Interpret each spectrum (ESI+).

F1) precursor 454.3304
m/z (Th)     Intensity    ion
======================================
95.0855      7            C7H11+
140.0703     11           C7H10NO2+
152.0704     13           C8H10NO2+
166.0860     8            C9H12NO2+
178.0861     13           C10H12NO2+
180.1017     14           C10H14NO2+
205.1950     11           C15H25+
234.1122     15           C13H16NO3+
436.3206     12           C29H42NO2+ (H2O lost)
454.3313     100          precursor
-> Composition C29H44NO3+; not identified further. Elutes at 327 s.

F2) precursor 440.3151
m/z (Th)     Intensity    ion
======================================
140.0704     7            C7H10NO2+
152.0705     13           C8H10NO2+
166.0861     12           C9H12NO2+
178.0860     14           C10H12NO2+
180.1017     15           C10H14NO2+
191.1792     10           C14H23+
192.1017     7            C11H14NO2+
234.1123     18           C13H16NO3+
422.3049     20           C28H40NO2+ (H2O lost)
440.3155     100          precursor
-> Composition C28H42NO3+; not identified further. Elutes at 311 s.

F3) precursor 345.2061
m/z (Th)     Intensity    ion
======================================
79.0543      57           C6H7+
81.0700      64           C6H9+
93.0698      100          C7H9+
95.0855      59           C7H11+
105.0698     59           C8H9+
107.0854     88           C8H11+
119.0854     60           C9H11+
133.1010     76
179.1065     88           C11H15O2+
345.2052     56           precursor
-> Composition C21H29O4+; not identified further. Elutes at 299 s.

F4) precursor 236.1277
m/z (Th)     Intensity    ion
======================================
95.0854      28           C7H11+
98.0599      12           C5H8NO+
110.0599     38           C6H8NO+
133.1009     21
162.1275     13           C11H16N+ (C2H2O3 lost)
180.1380     31           C11H18NO+ (C2O2 lost)
190.1223     100          C12H16NO+ (CH2O2 lost)
208.1329     51           C12H18NO2+ (CO lost)
218.1174     14           C13H16NO2+ (H2O lost)
236.1279     69           precursor
-> Composition C13H18NO3+; not identified further. Elutes at 327 s.

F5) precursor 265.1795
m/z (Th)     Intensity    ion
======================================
67.0545      18           C5H7+
81.0700      26           C6H9+
83.0492      26           C5H7O+
93.0698      19           C7H9+
95.0855      30           C7H11+
107.0855     15           C8H11+
111.0440     100          C6H7O2+
121.1011     15
209.1898     15           C14H25O+ (C2O2 lost)
265.1796     44           precursor
-> Composition C16H25O3+; not identified further. Elutes at 302 s.

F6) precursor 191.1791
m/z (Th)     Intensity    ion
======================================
79.0543      18           C6H7+
81.0699      23           C6H9+
93.0698      39           C7H9+ (C7H14 lost)
95.0854      33           C7H11+ (C7H12 lost)
107.0854     43           C8H11+ (C6H12 lost)
109.1010     31           C8H13+ (C6H10 lost)
121.1010     60
135.1166     68
149.1323     31           C11H17+ (C3H6 lost)
191.1791     100          precursor
-> Composition C14H23+; not identified further. Elutes at 327 s.

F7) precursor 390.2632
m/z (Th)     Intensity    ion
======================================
81.0336      16           C5H5O+
81.0700      15           C6H9+
135.0802     53           C9H11O+
140.0704     67           C7H10NO2+
176.1067     27           C11H14NO+
194.1173     51           C11H16NO2+
210.1485     29           C12H20NO2+
354.2427     33           C23H32NO2+ (2 H2O lost)
372.2532     100          C23H34NO3+ (H2O lost)
390.2630     22           precursor
-> Ion C23H36NO4+, likely [M+H]+ of C23H35NO4; structure open. Elutes at 320 s.

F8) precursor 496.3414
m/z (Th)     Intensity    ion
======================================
95.0854      17           C7H11+
152.0704     34           C8H10NO2+
166.0861     77           C9H12NO2+
178.0861     23           C10H12NO2+
180.1016     28           C10H14NO2+
192.1016     22           C11H14NO2+
216.1017     19           C13H14NO2+
284.1638     20           C18H22NO2+
436.3209     92           C29H42NO2+ (C2H4O2 lost)
496.3419     100          precursor
-> Composition C31H46NO4+; not identified further. Elutes at 324 s.

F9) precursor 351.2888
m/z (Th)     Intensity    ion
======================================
67.0545      51           C5H7+
69.0701      60           C5H9+
81.0699      88           C6H9+
83.0856      61           C6H11+
93.0698      60           C7H9+
95.0854      90           C7H11+
107.0854     53           C8H11+
121.1010     83
135.1166     52
333.2784     100          C22H37O2+ (H2O lost)
-> Level 3: related to FA 18:2;O, with +C4H6 (+54.0470 Da). That gives C22H38O3 ([M+H]+). The scaffold is a hypothesis. Elutes at 310 s.

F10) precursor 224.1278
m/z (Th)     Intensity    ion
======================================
76.0395      9            C2H6NO2+
93.0698      4            C7H9+
107.0854     12           C8H11+
121.1010     32
122.0599     23           C7H8NO+
149.0960     12           C10H13O+ (C2H5NO2 lost)
150.1275     4            C10H16N+ (C2H2O3 lost)
178.1224     100          C11H16NO+ (CH2O2 lost)
224.1279     14           precursor
-> Composition C12H18NO3+; not identified further. Class: Carboxylic acids and derivatives. Elutes at 322 s.

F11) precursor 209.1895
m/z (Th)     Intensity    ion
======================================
69.0701      100          C5H9+
81.0700      50           C6H9+
83.0856      54           C6H11+
95.0854      59           C7H11+
97.1011      42           C7H13+
109.1011     51           C8H13+
121.1010     47
135.1166     55
191.1791     84           C14H23+ (H2O lost)
209.1898     96           precursor
-> Composition C14H25O+; not identified further. Class: Fatty Acyls. Elutes at 328 s.

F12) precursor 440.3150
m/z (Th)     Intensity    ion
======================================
152.0705     14           C8H10NO2+
166.0862     10           C9H12NO2+
178.0861     20           C10H12NO2+
180.1018     21           C10H14NO2+
191.1793     14           C14H23+
192.1017     8            C11H14NO2+
206.1173     6            C12H16NO2+
234.1123     22           C13H16NO3+
422.3053     13           C28H40NO2+ (H2O lost)
440.3157     100          precursor
-> Composition C28H42NO3+; not identified further. Elutes at 288 s.

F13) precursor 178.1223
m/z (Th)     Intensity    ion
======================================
79.0544      6            C6H7+ (C5H9NO lost)
80.0495      7            C5H6N+ (C6H10O lost)
81.0699      6            C6H9+ (C5H7NO lost)
93.0698      16           C7H9+ (C4H7NO lost)
94.0651      6            C6H8N+ (C5H8O lost)
121.1010     12
122.0598     5            C7H8NO+ (C4H8 lost)
149.0960     17           C10H13O+ (CH3N lost)
150.1277     13           C10H16N+ (CO lost)
178.1224     100          precursor
-> Composition C11H16NO+; not identified further. Elutes at 329 s.

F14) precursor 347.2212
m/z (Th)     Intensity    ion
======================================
81.0699      17           C6H9+
93.0698      15           C7H9+
95.0854      14           C7H11+
105.0698     13           C8H9+
107.0854     17           C8H11+
135.0802     100          C9H11O+
145.1010     23           C11H13+
153.0908     13           C9H13O2+
311.2003     12           C21H27O2+ (2 H2O lost)
329.2108     21           C21H29O3+ (H2O lost)
-> Composition C21H31O4+; not identified further. Elutes at 319 s.

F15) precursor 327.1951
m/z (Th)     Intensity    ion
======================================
81.0699      10           C6H9+
93.0698      12           C7H9+
105.0698     10           C8H9+
107.0854     15           C8H11+
126.0218     13
135.0802     26           C9H11O+
149.0959     18           C10H13O+
229.1221     13           C15H17O2+ (C6H10O lost)
257.1169     40           C16H17O3+ (C5H10 lost)
327.1952     100          precursor
-> Composition C21H27O3+; not identified further. Elutes at 326 s.

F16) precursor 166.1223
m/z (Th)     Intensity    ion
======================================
67.0546      6            C5H7+ (C5H9NO lost)
69.0701      24           C5H9+ (C5H7NO lost)
86.0964      14           C5H12N+ (C5H4O lost)
96.0443      25           C5H6NO+ (C5H10 lost)
98.0600      13           C5H8NO+ (C5H8 lost)
109.1011     12           C8H13+ (C2H3NO lost)
110.0600     45           C6H8NO+ (C4H8 lost)
120.0807     14           C8H10N+ (C2H6O lost)
138.0912     6            C8H12NO+ (C2H4 lost)
166.1224     100          precursor
-> Composition C10H16NO+; not identified further. Elutes at 328 s.

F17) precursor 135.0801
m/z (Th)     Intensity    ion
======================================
55.0183      5            C3H3O+ (C6H8 lost)
79.0543      10           C6H7+ (C3H4O lost)
91.0541      5            C7H7+ (C2H4O lost)
93.0698      9            C7H9+ (C2H2O lost)
105.0697     3            C8H9+ (CH2O lost)
107.0854     12           C8H11+ (CO lost)
115.0541     3
117.0697     15           C9H9+ (H2O lost)
133.0648     2
135.0803     100          precursor
-> Composition C9H11O+; not identified further. Elutes at 329 s.

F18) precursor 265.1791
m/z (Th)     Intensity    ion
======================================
67.0545      57           C5H7+
69.0701      59           C5H9+
81.0699      85           C6H9+
83.0855      49           C6H11+
93.0698      70           C7H9+
95.0854      100          C7H11+
107.0854     69           C8H11+
109.1010     55           C8H13+
121.1010     81
135.1165     69
-> Composition C16H25O3+; not identified further. Elutes at 331 s.

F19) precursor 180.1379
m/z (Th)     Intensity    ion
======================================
55.0546      13           C4H7+
81.0698      6            C6H9+ (C5H9NO lost)
83.0856      24           C6H11+ (C5H7NO lost)
96.0442      14           C5H6NO+ (C6H12 lost)
98.0600      10           C5H8NO+ (C6H10 lost)
110.0599     50           C6H8NO+ (C5H10 lost)
123.1167     5
124.0758     7            C7H10NO+ (C4H8 lost)
138.0911     4            C8H12NO+ (C3H6 lost)
180.1380     100          precursor
-> Level 3: related to *NCCCCC with * = one 10:3 acyl chain, with -C4H8 (-56.0626 Da). So [M+H]+ of C11H17NO. Likely change: C4H8 fewer (shorter chain). Elutes at 328 s.

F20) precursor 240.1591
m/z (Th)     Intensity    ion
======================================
95.0854      14           C7H11+
122.0598     5            C7H8NO+
140.0705     5            C7H10NO2+
178.1225     6            C11H16NO+ (C2H6O2 lost)
194.1538     11           C12H20NO+ (CH2O2 lost)
196.1328     6            C11H18NO2+ (C2H4O lost)
204.1381     9            C13H18NO+ (2 H2O lost)
212.1643     40           C12H22NO2+ (CO lost)
222.1487     98           C13H20NO2+ (H2O lost)
240.1591     100          precursor
-> Ion C13H22NO3+, likely [M+H]+ of C13H21NO3; structure open. Elutes at 323 s.

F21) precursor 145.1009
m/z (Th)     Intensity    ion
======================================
91.0541      3            C7H7+ (C4H6 lost)
105.0698     11           C8H9+ (C3H4 lost)
115.0541     1            C9H7+ (C2H6 lost)
117.0697     11           C9H9+ (C2H4 lost)
121.9660     1
122.0190     1
129.0695     1            C10H9+ (CH4 lost)
130.0775     8            C10H10+•
143.0854     3
145.1010     100          precursor
-> Composition C11H13+; not identified further. Elutes at 329 s.

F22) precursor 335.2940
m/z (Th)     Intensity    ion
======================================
67.0545      66           C5H7+
69.0701      16           C5H9+
81.0700      94           C6H9+
83.0856      15           C6H11+
95.0854      100          C7H11+
109.1011     57           C8H13+
121.1010     14
123.1166     33
137.1323     13           C10H17+
335.2953     35           precursor
-> Composition C22H39O2+; not identified further. Class: Fatty Acyls. Elutes at 312 s.

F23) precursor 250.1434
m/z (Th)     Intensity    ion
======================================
67.0545      9            C5H7+
107.0854     11           C8H11+
108.0443     6            C6H6NO+
109.1011     28           C8H13+
147.1166     23           C11H15+
154.0497     7            C7H8NO3+ (C7H12 lost)
162.0912     7            C10H12NO+ (C4H8O2 lost)
176.1432     13           C12H18N+ (C2H2O3 lost)
204.1382     100          C13H18NO+ (CH2O2 lost)
250.1434     46           precursor
-> Composition C14H20NO3+; not identified further. Elutes at 309 s.

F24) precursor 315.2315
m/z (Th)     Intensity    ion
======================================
81.0699      33           C6H9+
93.0698      37           C7H9+
95.0854      42           C7H11+
107.0853     29           C8H11+
121.0646     41           C8H9O+
121.1010     27
135.0802     100          C9H11O+
145.1010     29           C11H13+
163.1116     28           C11H15O+
315.2318     91           precursor
-> Ion C21H31O2+, likely [M+H]+ of C21H30O2; structure open. Elutes at 315 s.

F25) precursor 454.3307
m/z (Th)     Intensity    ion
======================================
152.0705     16           C8H10NO2+
166.0860     10           C9H12NO2+
178.0861     18           C10H12NO2+
180.1016     21           C10H14NO2+
192.1015     8            C11H14NO2+
205.1949     12           C15H25+
206.1175     6            C12H16NO2+
234.1122     21           C13H16NO3+
436.3207     13           C29H42NO2+ (H2O lost)
454.3314     100          precursor
-> Composition C29H44NO3+; not identified further. Elutes at 304 s.

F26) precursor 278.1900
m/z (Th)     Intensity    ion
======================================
84.0808      10           C5H10N+
91.0542      40           C7H7+ benzyl/tropylium
105.0698     33           C8H9+
117.0698     31           C9H9+
155.0854     9            C12H11+
191.0853     16           C15H11+ (C5H13N lost)
205.1010     7            C16H13+ (*C=C1c2ccccc2CCc2ccccc21)
218.1090     7            C17H14+•
233.1324     45           C18H17+ (C2H7N lost)
278.1902     100          precursor
-> Level 2: Amitriptyline | C20H23N | [M+H]+ | CN(C)CCC=C1c2ccccc2CCc2ccccc21. Class: Benzenoids > Dibenzocycloheptenes. Elutes at 289 s.

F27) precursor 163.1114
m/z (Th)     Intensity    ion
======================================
93.0698      21           C7H9+ (C4H6O lost)
95.0490      34           C6H7O+ (C5H8 lost)
105.0697     13           C8H9+ (C3H6O lost)
107.0490     20           C7H7O+ (C4H8 lost)
107.0853     12           C8H11+ (C3H4O lost)
121.0646     100          C8H9O+ (C3H6 lost)
133.1009     11
135.1165     13
145.1009     27           C11H13+ (H2O lost)
163.1115     76           precursor
-> Composition C11H15O+; not identified further. Elutes at 328 s.

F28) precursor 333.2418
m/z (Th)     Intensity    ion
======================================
81.0699      42           C6H9+
93.0698      47           C7H9+
95.0854      63           C7H11+
107.0854     44           C8H11+
121.1010     41
135.0802     100          C9H11O+
135.1166     42
137.0959     71           C9H13O+
161.1323     67           C12H17+
333.2422     100          precursor
-> Composition C21H33O3+; not identified further. Elutes at 320 s.

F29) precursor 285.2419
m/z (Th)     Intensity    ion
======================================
57.0339      22           C3H5O+
57.0703      61           C4H9+
69.0701      18           C5H9+
71.0858      52           C5H11+
81.0700      23           C6H9+
85.1012      27           C6H13+
95.0854      41           C7H11+
104.1069     26
109.1012     19           C8H13+
285.2422     100          precursor
-> [M+H-H2O]+ of MG 14:0, C17H34O4; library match, given at the level the spectrum supports. Belongs to monoacylglycerol. Elutes at 316 s.

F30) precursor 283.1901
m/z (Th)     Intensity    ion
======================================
69.0702      36           C5H9+
81.0699      54           C6H9+
95.0854      46           C7H11+
107.0854     35           C8H11+
109.1014     37           C8H13+
111.0441     100          C6H7O2+
121.1011     39
209.1899     43           C14H25O+ (C2H2O3 lost)
237.1844     40           C15H25O2+ (CH2O2 lost)
265.1798     72           C16H25O3+ (H2O lost)
-> Composition C16H27O4+; not identified further. Elutes at 303 s.

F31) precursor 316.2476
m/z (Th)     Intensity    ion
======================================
60.0812      11           C3H10N+
85.0284      100          C4H5O2+
155.1428     4            C10H19O+
257.1744     8            C14H25O4+ (C3H9N lost)
316.2479     32           precursor
-> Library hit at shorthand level: CAR 10:0 | C17H33NO4 | [M+H]+. (acylcarnitine). Elutes at 312 s.

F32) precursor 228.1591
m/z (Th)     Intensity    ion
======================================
57.0703      5            C4H9+
71.0858      2            C5H11+
99.0804      3            C6H11O+
102.0549     3            C4H8NO2+
127.1116     4            C8H15O+
152.1432     9            C10H18N+ (C2H4O3 lost)
154.1225     12           C9H16NO+ (C3H6O2 lost)
182.1538     31           C11H20NO+ (CH2O2 lost)
200.1279     13           C10H18NO3+ (C2H4 lost)
228.1593     100          precursor
-> Composition C12H22NO3+; not identified further. Class: Carboxylic acids and derivatives. Elutes at 288 s.

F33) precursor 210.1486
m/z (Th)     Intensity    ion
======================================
55.0547      22           C4H7+
69.0701      33           C5H9+
81.0699      20           C6H9+
83.0855      32           C6H11+
122.0599     22           C7H8NO+ (C5H12O lost)
140.0704     54           C7H10NO2+ (C5H10 lost)
164.1068     35           C10H14NO+ (C2H6O lost)
192.1379     24           C12H18NO+ (H2O lost)
192.1825     39
210.1487     100          precursor
-> Composition C12H20NO2+; not identified further. Elutes at 326 s.

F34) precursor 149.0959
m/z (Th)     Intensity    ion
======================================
79.0543      11           C6H7+ (C4H6O lost)
91.0541      15           C7H7+ (C3H6O lost)
93.0698      30           C7H9+ (C3H4O lost)
105.0698     9            C8H9+ (C2H4O lost)
107.0490     13           C7H7O+ (C3H6 lost)
107.0854     8            C8H11+ (C2H2O lost)
121.0646     12           C8H9O+ (C2H4 lost)
121.1010     19
131.0853     34           C10H11+ (H2O lost)
149.0960     100          precursor
-> Composition C10H13O+; not identified further. Elutes at 329 s.

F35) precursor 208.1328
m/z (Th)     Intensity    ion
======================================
67.0545      10           C5H7+
80.0496      12           C5H6N+
81.0700      28           C6H9+
96.0443      19           C5H6NO+
110.0600     57           C6H8NO+ (C6H10O lost)
126.0218     39
162.0911     67           C10H12NO+ (C2H6O lost)
166.1225     13           C10H16NO+ (C2H2O lost)
180.1380     14           C11H18NO+ (CO lost)
208.1330     100          precursor
-> Composition C12H18NO2+; not identified further. Elutes at 323 s.

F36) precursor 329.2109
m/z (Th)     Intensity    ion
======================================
85.0284      100          C4H5O2+
86.0317      26
93.0698      20           C7H9+
95.0854      20           C7H11+
107.0854     24           C8H11+
121.0646     27           C8H9O+
135.0802     60           C9H11O+
145.1009     20           C11H13+
311.2002     41           C21H27O2+ (H2O lost)
329.2109     86           precursor
-> Composition C21H29O3+; not identified further. Elutes at 310 s.

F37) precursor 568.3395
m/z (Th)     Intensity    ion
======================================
60.0812      3
86.0965      13           C5H12N+
104.1069     12           C5H14NO+
124.9997     6            C2H6O4P+
184.0732     100          C5H15NO4P+
-> [M+H]+ of LPC 22:6, C30H50NO7P (rule-based lipid annotation). Elutes at 312 s.

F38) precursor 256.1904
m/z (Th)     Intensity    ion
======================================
57.0703      6            C4H9+
85.0285      3            C4H5O2+
102.0549     5            C4H8NO2+
127.1117     4            C8H15O+
152.1432     5            C10H18N+
180.1745     2            C12H22N+ (C2H4O3 lost)
182.1538     20           C11H20NO+ (C3H6O2 lost)
210.1852     8            C13H24NO+ (CH2O2 lost)
228.1594     27           C12H22NO3+ (C2H4 lost)
256.1905     100          precursor
-> Composition C14H26NO3+; not identified further. Elutes at 307 s.

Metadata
Source given for the study: environmental samples
Mass spectrometer: Q Exactive
Method: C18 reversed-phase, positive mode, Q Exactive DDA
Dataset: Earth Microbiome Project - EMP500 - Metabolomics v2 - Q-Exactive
